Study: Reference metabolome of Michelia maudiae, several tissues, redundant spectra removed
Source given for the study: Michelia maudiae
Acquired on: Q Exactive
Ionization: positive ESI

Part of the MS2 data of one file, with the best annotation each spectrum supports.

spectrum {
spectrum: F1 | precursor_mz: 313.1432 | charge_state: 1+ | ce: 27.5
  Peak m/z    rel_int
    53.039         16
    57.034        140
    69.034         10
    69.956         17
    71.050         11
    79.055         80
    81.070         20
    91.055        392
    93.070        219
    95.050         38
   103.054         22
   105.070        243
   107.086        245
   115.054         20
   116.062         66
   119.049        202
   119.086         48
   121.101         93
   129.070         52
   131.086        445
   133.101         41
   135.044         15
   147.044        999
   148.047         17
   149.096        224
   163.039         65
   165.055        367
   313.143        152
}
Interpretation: Ion formula C19H21O4+; adduct and structure open. Confidence 0.99.
Fragment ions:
- 57.034 C3H5O+
- 79.055 C6H7+
- 91.055 C7H7+
- 93.070 C7H9+
- 105.070 C8H9+
- 107.086 C8H11+
- 119.049 C8H7O+
- 119.086 C9H11+
- 121.101 C9H13+
- 129.070 C10H9+
- 131.086 C10H11+
- 133.101 C10H13+
- 147.044 C9H7O2+
- 149.096 C10H13O+
- 163.039 C9H7O3+
- 165.055 C9H9O3+
- 313.143 precursor

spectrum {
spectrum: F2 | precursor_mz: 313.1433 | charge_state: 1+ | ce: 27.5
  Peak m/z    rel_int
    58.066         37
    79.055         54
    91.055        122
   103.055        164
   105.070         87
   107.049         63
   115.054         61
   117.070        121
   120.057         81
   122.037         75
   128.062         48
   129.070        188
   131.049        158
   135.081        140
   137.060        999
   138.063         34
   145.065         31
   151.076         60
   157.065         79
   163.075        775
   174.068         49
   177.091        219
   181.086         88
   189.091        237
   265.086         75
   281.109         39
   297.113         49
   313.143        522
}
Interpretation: Ion formula C19H21O4+; adduct and structure open. Confidence 1.00.
Fragment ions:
- 79.055 C6H7+
- 91.055 C7H7+
- 103.055 C8H7+
- 105.070 C8H9+
- 107.049 C7H7O+
- 115.054 C9H7+
- 117.070 C9H9+
- 129.070 C10H9+
- 131.049 C9H7O+
- 135.081 C9H11O+
- 137.060 C8H9O2+
- 151.076 C9H11O2+
- 157.065 C11H9O+
- 163.075 C10H11O2+
- 177.091 C11H13O2+
- 181.086 C10H13O3+
- 189.091 C12H13O2+
- 265.086 C17H13O3+
- 297.113 C18H17O4+
- 313.143 precursor

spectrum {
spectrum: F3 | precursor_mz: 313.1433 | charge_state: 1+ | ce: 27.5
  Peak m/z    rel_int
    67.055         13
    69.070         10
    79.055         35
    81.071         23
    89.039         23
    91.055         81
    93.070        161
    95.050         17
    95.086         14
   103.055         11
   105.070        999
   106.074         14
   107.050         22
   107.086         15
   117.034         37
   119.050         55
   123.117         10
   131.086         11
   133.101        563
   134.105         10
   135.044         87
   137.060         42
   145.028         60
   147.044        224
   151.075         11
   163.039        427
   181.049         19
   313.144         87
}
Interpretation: Ion formula C19H21O4+; adduct and structure open. Class: Cinnamic acids and derivatives. Confidence 1.00.
Fragment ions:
- 91.055 C7H7+
- 93.070 C7H9+
- 105.070 C8H9+
- 119.050 C8H7O+
- 133.101 C10H13+
- 135.044 C8H7O2+
- 137.060 C8H9O2+
- 145.028 C9H5O2+
- 147.044 C9H7O2+
- 163.039 C9H7O3+
- 313.144 precursor

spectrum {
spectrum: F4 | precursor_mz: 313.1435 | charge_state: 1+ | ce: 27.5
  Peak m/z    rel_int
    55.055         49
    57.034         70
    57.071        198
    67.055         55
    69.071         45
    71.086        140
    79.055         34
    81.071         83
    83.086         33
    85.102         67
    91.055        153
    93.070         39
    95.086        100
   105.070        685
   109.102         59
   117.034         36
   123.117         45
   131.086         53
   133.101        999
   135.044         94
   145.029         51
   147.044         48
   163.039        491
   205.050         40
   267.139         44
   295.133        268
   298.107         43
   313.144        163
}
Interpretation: Ion formula C19H21O4+; adduct and structure open. Confidence 1.00.
Fragment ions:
- 55.055 C4H7+
- 57.034 C3H5O+
- 57.071 C4H9+
- 67.055 C5H7+
- 69.071 C5H9+
- 71.086 C5H11+
- 81.071 C6H9+
- 85.102 C6H13+
- 91.055 C7H7+
- 95.086 C7H11+
- 105.070 C8H9+
- 109.102 C8H13+
- 123.117 C9H15+
- 131.086 C10H11+
- 133.101 C10H13+
- 135.044 C8H7O2+
- 145.029 C9H5O2+
- 147.044 C9H7O2+
- 163.039 C9H7O3+
- 205.050 C11H9O4+
- 267.139 C18H19O2+
- 295.133 C19H19O3+
- 313.144 precursor

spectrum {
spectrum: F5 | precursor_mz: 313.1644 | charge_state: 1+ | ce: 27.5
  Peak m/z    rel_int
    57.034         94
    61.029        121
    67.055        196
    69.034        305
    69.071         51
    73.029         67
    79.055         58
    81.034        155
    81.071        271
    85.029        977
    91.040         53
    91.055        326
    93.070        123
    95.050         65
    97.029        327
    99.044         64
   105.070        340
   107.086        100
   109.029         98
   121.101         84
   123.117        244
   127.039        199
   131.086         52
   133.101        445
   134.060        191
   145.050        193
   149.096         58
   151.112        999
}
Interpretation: Ion formula C16H25O6+; adduct and structure open. Confidence 1.00.
Fragment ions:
- 57.034 C3H5O+
- 61.029 C2H5O2+
- 67.055 C5H7+
- 69.034 C4H5O+
- 69.071 C5H9+
- 73.029 C3H5O2+
- 79.055 C6H7+
- 81.034 C5H5O+
- 81.071 C6H9+
- 85.029 C4H5O2+
- 91.040 C3H7O3+
- 91.055 C7H7+
- 93.070 C7H9+
- 95.050 C6H7O+
- 97.029 C5H5O2+
- 99.044 C5H7O2+
- 105.070 C8H9+
- 107.086 C8H11+
- 109.029 C6H5O2+
- 121.101 C9H13+
- 123.117 C9H15+
- 127.039 C6H7O3+
- 131.086 C10H11+
- 133.101 C10H13+
- 145.050 C6H9O4+
- 149.096 C10H13O+
- 151.112 C10H15O+
